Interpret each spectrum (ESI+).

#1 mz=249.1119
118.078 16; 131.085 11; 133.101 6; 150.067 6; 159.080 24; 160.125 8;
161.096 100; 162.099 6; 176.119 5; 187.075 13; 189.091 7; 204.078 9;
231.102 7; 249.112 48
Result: The ion is C14H17O4+. (p = 0.99). tR 442 s.
Fragment ions: 118.078 C9H10+•; 131.085 C10H11+; 133.101 C10H13+; 159.080 C11H11O+ (loss of C3H6O3); 161.096 C11H13O+ (loss of C3H4O3); 187.075 C12H11O2+ (loss of C2H6O2); 189.091 C12H13O2+ (loss of C2H4O2); 231.102 C14H15O3+ (loss of H2O); 249.112 C14H17O4+ (precursor)

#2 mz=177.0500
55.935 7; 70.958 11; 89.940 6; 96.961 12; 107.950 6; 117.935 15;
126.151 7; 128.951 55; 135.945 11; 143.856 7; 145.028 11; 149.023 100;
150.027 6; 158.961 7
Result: No confident match or formula. tR 419 s.

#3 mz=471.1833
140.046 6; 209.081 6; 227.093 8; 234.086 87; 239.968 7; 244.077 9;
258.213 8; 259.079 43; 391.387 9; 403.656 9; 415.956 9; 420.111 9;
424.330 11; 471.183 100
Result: C20H32NaO11+; most likely C20H32O11 as [M+Na]+. No structure assigned. Another ion of the same compound would help confirm this. (p = 0.93). tR 435 s.
Fragment ions: 209.081 C11H13O4+; 234.086 C11H15NaO4+•; 471.183 C20H32NaO11+ (precursor)

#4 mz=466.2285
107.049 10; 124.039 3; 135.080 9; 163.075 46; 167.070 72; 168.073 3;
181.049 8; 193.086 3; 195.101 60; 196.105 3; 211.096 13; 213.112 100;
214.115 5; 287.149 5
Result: C20H36NO11+; most likely C20H32O11 as [M+NH4]+. No structure assigned. (p = 0.99). tR 428 s.
Ranked candidates for C20H32O11 [M+NH4]+: COc1cc(CCCO)cc(OC)c1OC(CO)COC1OC(CO)C(O)C(O)C1O (in silico): 14%; COc1cc(OC(CO)COC2OC(CO)C(O)C(O)C2O)c(OC)cc1CCCO: 6%; none of these: 80%
Fragment ions: 107.049 C7H7O+; 135.080 C9H11O+; 163.075 C10H11O2+; 167.070 C9H11O3+; 181.049 C9H9O4+; 195.101 C11H15O3+; 211.096 C11H15O4+; 213.112 C11H17O4+; 287.149 C14H23O6+

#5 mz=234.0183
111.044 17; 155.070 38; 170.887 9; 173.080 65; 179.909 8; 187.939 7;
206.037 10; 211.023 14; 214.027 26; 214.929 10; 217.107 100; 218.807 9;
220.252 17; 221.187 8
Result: No annotation. tR 447 s.

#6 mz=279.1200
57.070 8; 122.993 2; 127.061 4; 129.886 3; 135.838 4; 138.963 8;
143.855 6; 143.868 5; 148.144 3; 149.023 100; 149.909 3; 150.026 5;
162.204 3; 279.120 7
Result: C13H20NaO5+; most likely C13H20O5 as [M+Na]+. No structure assigned. Another ion of the same compound would help confirm this. (p = 0.92). tR 423 s.
Fragment ions: 57.070 C4H9+; 138.963 C3NaO5+; 149.023 C8H5O3+; 279.120 C13H20NaO5+ (precursor)

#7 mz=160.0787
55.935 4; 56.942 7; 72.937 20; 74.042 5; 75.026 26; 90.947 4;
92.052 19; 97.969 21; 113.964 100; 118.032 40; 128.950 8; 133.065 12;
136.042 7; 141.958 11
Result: No confident match or formula. tR 404 s.

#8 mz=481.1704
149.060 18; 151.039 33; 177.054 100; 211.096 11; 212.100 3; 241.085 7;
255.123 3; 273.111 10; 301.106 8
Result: C23H29O11+; most likely C23H28O11 as [M+H]+. No structure assigned. (p = 0.97). tR 445 s.
Fragment ions: 149.060 C9H9O2+; 151.039 C8H7O3+; 177.054 C10H9O3+; 211.096 C11H15O4+; 241.085 C15H13O3+; 273.111 C16H17O4+; 301.106 C17H17O5+

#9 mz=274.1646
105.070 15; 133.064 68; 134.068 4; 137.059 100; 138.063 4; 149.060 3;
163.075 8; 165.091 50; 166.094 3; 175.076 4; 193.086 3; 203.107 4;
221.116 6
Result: The ion is C13H24NO5+. (p = 0.99). tR 426 s.
Fragment ions: 105.070 C8H9+; 133.064 C9H9O+; 137.059 C8H9O2+; 163.075 C10H11O2+; 165.091 C10H13O2+; 175.076 C11H11O2+ (loss of C2H13NO3); 221.116 C13H17O3+ (loss of 2 H2O + NH3)

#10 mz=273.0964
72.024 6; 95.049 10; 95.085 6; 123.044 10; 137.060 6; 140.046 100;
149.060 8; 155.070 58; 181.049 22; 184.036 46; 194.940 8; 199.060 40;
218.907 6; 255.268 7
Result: C12H17O7+; most likely C12H16O7 as [M+H]+. No structure assigned. Class: Benzene and substituted derivatives. (p = 0.99). tR 449 s.
Ranked candidates for C12H16O7 [M+H]+: COc1cc(C(=O)O)cc(OC)c1OCC(O)CO (in silico): 13%; 2,3-dihydroxypropyl 4-hydroxy-3,5-dimethoxybenzoate, COc1cc(C(=O)OCC(O)CO)cc(OC)c1O: 10%; COc1cc(C(=O)OC(CO)CO)cc(OC)c1O: 10%; COc1cc(C(=O)O)cc(OC)c1OC(CO)CO (in silico): 3%; none of these: 64%
Fragment ions: 95.049 C6H7O+; 95.085 C7H11+; 123.044 C7H7O2+; 137.060 C8H9O2+; 140.046 C7H8O3+•; 149.060 C9H9O2+; 155.070 C8H11O3+; 181.049 C9H9O4+ (loss of C3H8O3); 184.036 C8H8O5+•; 199.060 C9H11O5+ (loss of C3H6O2)

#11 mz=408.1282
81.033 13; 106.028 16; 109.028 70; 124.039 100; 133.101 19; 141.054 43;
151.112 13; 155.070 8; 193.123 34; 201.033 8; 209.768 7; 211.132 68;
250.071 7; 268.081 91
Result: The ion is C19H22NO9+. Class: Organooxygen compounds. (p = 0.99). tR 440 s.
Fragment ions: 81.033 C5H5O+; 106.028 C6H4NO+; 109.028 C6H5O2+; 124.039 C6H6NO2+; 133.101 C10H13+; 141.054 C7H9O3+; 151.112 C10H15O+; 155.070 C8H11O3+; 193.123 C12H17O2+; 250.071 C12H12NO5+; 268.081 C12H14NO6+

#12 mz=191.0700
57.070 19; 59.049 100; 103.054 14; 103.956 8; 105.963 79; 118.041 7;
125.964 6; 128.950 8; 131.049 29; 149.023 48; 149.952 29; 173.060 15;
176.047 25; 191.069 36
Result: The ion is C11H11O3+. (p = 0.97). tR 446 s.
Fragment ions: 59.049 C3H7O+; 103.054 C8H7+ (loss of C3H4O3); 131.049 C9H7O+ (loss of C2H4O2); 149.023 C8H5O3+ (loss of C3H6); 173.060 C11H9O2+ (loss of H2O); 176.047 C10H8O3+•; 191.069 C11H11O3+ (precursor)

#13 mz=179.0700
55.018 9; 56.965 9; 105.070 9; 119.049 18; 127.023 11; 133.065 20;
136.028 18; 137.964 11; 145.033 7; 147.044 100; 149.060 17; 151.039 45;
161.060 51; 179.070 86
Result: C10H11O3+; most likely C10H10O3 as [M+H]+. No structure assigned. (p = 0.90). tR 415 s.
Ranked candidates for C10H10O3 [M+H]+: Coniferyl aldehyde, COc1cc(C=CC=O)ccc1O: 25%; 3-(3-hydroxy-4-methoxyphenyl)prop-2-enal, COc1ccc(C=CC=O)cc1O: 14%; none of these: 61%
Fragment ions: 55.018 C3H3O+; 105.070 C8H9+ (loss of C2H2O3); 119.049 C8H7O+ (loss of C2H4O2); 133.065 C9H9O+ (loss of CH2O2); 147.044 C9H7O2+ (loss of CH4O); 149.060 C9H9O2+ (loss of CH2O); 151.039 C8H7O3+ (loss of C2H4); 161.060 C10H9O2+ (loss of H2O); 179.070 C10H11O3+ (precursor)

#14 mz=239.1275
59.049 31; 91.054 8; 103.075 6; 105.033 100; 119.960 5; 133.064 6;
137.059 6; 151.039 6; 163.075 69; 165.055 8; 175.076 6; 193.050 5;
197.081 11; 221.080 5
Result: C13H19O4+; most likely C13H18O4 as [M+H]+. No structure assigned. (p = 0.96). tR 425 s.
Ranked candidates for C13H18O4 [M+H]+: 2-[2-(2-methoxyethoxy)ethoxy]-1-phenylethanone, COCCOCCOCC(=O)c1ccccc1: 14%; 1-(2-hydroxypropoxy)propan-2-yl benzoate, CC(O)COCC(C)OC(=O)c1ccccc1: 9%; none of these: 77%
Fragment ions: 59.049 C3H7O+; 91.054 C7H7+; 103.075 C5H11O2+; 105.033 C7H5O+; 133.064 C9H9O+; 137.059 C8H9O2+; 151.039 C8H7O3+ (loss of C5H12O); 163.075 C10H11O2+ (loss of C3H8O2); 165.055 C9H9O3+ (loss of C4H10O); 175.076 C11H11O2+ (loss of C2H8O2); 197.081 C10H13O4+ (loss of C3H6)

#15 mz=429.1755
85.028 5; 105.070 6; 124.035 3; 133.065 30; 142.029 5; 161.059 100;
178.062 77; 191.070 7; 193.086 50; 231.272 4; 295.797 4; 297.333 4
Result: The ion is C20H29O10+. (p = 1.00). tR 446 s.
Ranked candidates for C20H30O11 [M+H-H2O]+: COc1cc(C=CCO)cc(OC)c1OC(CO)COC1OC(CO)C(O)C(O)C1O: 12%; none of these: 88%
Fragment ions: 85.028 C4H5O2+; 105.070 C8H9+; 133.065 C9H9O+; 161.059 C10H9O2+; 178.062 C10H10O3+•; 191.070 C11H11O3+; 193.086 C11H13O3+

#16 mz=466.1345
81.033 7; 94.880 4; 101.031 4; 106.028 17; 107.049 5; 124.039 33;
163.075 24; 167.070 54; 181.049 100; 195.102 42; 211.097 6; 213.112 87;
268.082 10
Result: Best ion formula, uncertain: C21H24NO11+. (p = 0.79). tR 422 s.
Fragment ions: 81.033 C5H5O+; 106.028 C6H4NO+; 107.049 C7H7O+; 124.039 C6H6NO2+; 163.075 C10H11O2+; 167.070 C9H11O3+; 181.049 C9H9O4+; 195.102 C11H15O3+; 211.097 C11H15O4+; 213.112 C11H17O4+; 268.082 C12H14NO6+

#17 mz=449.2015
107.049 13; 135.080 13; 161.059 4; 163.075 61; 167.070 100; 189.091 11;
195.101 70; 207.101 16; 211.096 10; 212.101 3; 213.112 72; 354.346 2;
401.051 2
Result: C20H33O11+; most likely C20H32O11 as [M+H]+. No structure assigned. (p = 0.97). tR 436 s.
Ranked candidates for C20H32O11 [M+H]+: COc1cc(CCCO)cc(OC)c1OC(CO)COC1OC(CO)C(O)C(O)C1O (in silico): 8%; COc1cc(OC(CO)COC2OC(CO)C(O)C(O)C2O)c(OC)cc1CCCO: 4%; none of these: 88%
Fragment ions: 107.049 C7H7O+; 135.080 C9H11O+; 161.059 C10H9O2+; 163.075 C10H11O2+; 167.070 C9H11O3+; 189.091 C12H13O2+; 195.101 C11H15O3+; 207.101 C12H15O3+; 211.096 C11H15O4+; 213.112 C11H17O4+

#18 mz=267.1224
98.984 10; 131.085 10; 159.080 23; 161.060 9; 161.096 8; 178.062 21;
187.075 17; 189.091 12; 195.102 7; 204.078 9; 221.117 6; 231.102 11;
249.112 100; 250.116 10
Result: C14H19O5+; most likely C14H18O5 as [M+H]+. No structure assigned. (p = 0.92). tR 444 s.
Fragment ions: 131.085 C10H11+; 159.080 C11H11O+; 161.060 C10H9O2+; 161.096 C11H13O+; 178.062 C10H10O3+•; 187.075 C12H11O2+ (loss of C2H8O3); 189.091 C12H13O2+ (loss of C2H6O3); 195.102 C11H15O3+ (loss of C3H4O2); 221.117 C13H17O3+ (loss of CH2O2); 231.102 C14H15O3+ (loss of 2 H2O); 249.112 C14H17O4+ (loss of H2O)

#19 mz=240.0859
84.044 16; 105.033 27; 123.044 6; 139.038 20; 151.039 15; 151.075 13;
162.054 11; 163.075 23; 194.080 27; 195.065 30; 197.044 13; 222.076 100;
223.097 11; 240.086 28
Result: C11H14NO5+; most likely C11H13NO5 as [M+H]+. No structure assigned. (p = 0.84). tR 433 s.
Fragment ions: 84.044 C4H6NO+; 105.033 C7H5O+; 123.044 C7H7O2+; 139.038 C7H7O3+; 151.039 C8H7O3+ (loss of C3H7NO2); 151.075 C9H11O2+ (loss of C2H3NO3); 162.054 C9H8NO2+ (loss of C2H6O3); 163.075 C10H11O2+ (loss of CH3NO3); 194.080 C10H12NO3+ (loss of CH2O2); 195.065 C10H11O4+ (loss of CH3NO); 197.044 C9H9O5+ (loss of C2H5N); 222.076 C11H12NO4+ (loss of H2O); 240.086 C11H14NO5+ (precursor)

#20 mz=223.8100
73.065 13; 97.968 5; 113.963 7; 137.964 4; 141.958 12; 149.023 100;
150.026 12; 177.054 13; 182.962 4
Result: No annotation. tR 444 s.

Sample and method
Organisms in the study include: Bacteria, Fungi
Mass spectrometer: Q Exactive Plus
Study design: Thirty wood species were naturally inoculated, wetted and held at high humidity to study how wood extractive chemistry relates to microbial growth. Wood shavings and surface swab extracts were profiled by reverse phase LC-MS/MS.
Material: wood shavings extract
Extract: 50% methanol soak
Method: reverse phase LC-MS/MS, Q Exactive Plus
Data set: Chemical composition of material extractives influences microbial growth and dynamics on wetted wood materials
Accession: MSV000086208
